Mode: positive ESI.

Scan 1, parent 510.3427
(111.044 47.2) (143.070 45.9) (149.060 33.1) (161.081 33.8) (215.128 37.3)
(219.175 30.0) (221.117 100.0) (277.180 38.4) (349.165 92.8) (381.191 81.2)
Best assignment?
C28H48NO7+; most likely C28H44O7 as [M+NH4]+. No structure assigned. (p = 0.95). Elutes at 10.9 min.
Peak assignments: 381.191 = C20H29O7+; 277.180 = C17H25O3+; 221.117 = C13H17O3+; 219.175 = C15H23O+; 215.128 = C11H19O4+; 161.081 = C7H13O4+; 149.060 = C9H9O2+; 143.070 = C7H11O3+; 111.044 = C6H7O2+

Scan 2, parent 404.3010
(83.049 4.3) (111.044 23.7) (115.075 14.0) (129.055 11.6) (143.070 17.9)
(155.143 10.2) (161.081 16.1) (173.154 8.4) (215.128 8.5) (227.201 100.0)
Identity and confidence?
C21H42NO6+; most likely C21H38O6 as [M+NH4]+. No structure assigned. Class: Fatty Acyls. (p = 1.00). Elutes at 11.1 min.
Peak assignments: 227.201 = C14H27O2+; 215.128 = C11H19O4+; 173.154 = C10H21O2+; 161.081 = C7H13O4+; 155.143 = C10H19O+; 143.070 = C7H11O3+; 115.075 = C6H11O2+; 111.044 = C6H7O2+; 83.049 = C5H7O+

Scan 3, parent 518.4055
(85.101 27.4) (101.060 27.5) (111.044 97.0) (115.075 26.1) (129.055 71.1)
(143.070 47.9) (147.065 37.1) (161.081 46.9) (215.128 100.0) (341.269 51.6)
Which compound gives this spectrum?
C28H56NO7+; most likely C28H52O7 as [M+NH4]+. No structure assigned. (p = 0.96). Elutes at 11.2 min.
Peak assignments: 341.269 = C20H37O4+; 215.128 = C11H19O4+; 161.081 = C7H13O4+; 143.070 = C7H11O3+; 115.075 = C6H11O2+; 111.044 = C6H7O2+; 101.060 = C5H9O2+; 85.101 = C6H13+

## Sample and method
Source given for the study: environmental samples
Instrument: Q Exactive
Study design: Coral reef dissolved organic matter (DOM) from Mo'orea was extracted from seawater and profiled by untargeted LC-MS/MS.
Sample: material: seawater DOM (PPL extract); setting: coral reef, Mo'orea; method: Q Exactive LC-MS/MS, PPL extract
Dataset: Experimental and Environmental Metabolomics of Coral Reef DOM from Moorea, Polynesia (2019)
